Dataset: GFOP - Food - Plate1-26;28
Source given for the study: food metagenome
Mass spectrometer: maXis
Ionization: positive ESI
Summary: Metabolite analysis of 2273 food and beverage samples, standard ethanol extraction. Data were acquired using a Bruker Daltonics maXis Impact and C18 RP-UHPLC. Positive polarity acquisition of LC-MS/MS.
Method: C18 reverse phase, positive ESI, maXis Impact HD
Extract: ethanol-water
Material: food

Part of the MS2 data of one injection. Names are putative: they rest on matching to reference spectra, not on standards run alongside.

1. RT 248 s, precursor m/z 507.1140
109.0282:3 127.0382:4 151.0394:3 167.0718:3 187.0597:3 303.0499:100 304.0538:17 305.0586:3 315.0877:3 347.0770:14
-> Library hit: Quercetin-3-O-glucosyl-6''-acetate; C23H22O13; [M+H]+; C1(O)C(O)C(COC(C)=O)OC(Oc2c(-c3ccc(O)c(O)c3)oc3cc(O)cc(O)c3c2=O)C1O. Stereochemistry is not determined.
Assigned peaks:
- 109.0282: C6H5O2+
- 127.0382: C6H7O3+
- 187.0597: C8H11O5+
- 303.0499: C15H11O7+

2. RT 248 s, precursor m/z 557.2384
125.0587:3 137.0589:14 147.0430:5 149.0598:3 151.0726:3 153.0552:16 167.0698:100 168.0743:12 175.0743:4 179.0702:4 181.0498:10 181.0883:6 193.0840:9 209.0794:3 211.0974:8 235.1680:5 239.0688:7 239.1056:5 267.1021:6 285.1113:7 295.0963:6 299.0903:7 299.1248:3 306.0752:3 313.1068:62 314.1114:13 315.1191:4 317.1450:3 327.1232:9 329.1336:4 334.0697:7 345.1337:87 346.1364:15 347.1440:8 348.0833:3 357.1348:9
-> Composition C30H37O10+; not identified further.
Assigned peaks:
- 137.0589: C8H9O2+
- 147.0430: C9H7O2+
- 153.0552: C8H9O3+
- 167.0698: C9H11O3+
- 175.0743: C11H11O2+
- 179.0702: C10H11O3+
- 181.0498: C9H9O4+
- 235.1680: C15H23O2+
- 239.0688: C15H11O3+
- 239.1056: C16H15O2+
- 267.1021: C17H15O3+
- 285.1113: C17H17O4+
- 295.0963: C18H15O4+
- 299.0903: C17H15O5+
- 313.1068: C18H17O5+
- 327.1232: C19H19O5+
- 345.1337: C19H21O6+

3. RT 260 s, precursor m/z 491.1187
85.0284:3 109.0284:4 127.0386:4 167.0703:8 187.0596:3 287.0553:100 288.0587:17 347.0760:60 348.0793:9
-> Likely formula C23H22O12 ([M+H]+, ion C23H23O12+). Class: Flavonoids.
Assigned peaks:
- 127.0386: C6H7O3+
- 167.0703: C9H11O3+
- 287.0553: C15H11O6+
- 347.0760: C17H15O8+

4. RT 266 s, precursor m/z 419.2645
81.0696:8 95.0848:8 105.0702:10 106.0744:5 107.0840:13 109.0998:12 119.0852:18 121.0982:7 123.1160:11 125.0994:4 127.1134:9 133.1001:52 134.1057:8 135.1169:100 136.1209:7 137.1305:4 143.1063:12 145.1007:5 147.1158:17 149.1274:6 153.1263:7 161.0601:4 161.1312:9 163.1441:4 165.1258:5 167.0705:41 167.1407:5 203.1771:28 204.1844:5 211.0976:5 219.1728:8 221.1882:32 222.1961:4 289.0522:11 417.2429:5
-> Likely formula C21H38O8 ([M+H]+, ion C21H39O8+).
Assigned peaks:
- 81.0696: C6H9+
- 95.0848: C7H11+
- 105.0702: C8H9+
- 119.0852: C9H11+
- 123.1160: C9H15+
- 133.1001: C10H13+
- 135.1169: C10H15+
- 143.1063: C8H15O2+
- 145.1007: C11H13+
- 147.1158: C11H15+
- 153.1263: C10H17O+
- 161.0601: C10H9O2+
- 161.1312: C12H17+
- 167.0705: C9H11O3+
- 219.1728: C15H23O+
- 221.1882: C15H25O+

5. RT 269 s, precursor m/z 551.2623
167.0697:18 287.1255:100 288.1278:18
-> Composition C30H40NaO8+; not identified further.
Assigned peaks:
- 167.0697: C9H11O3+
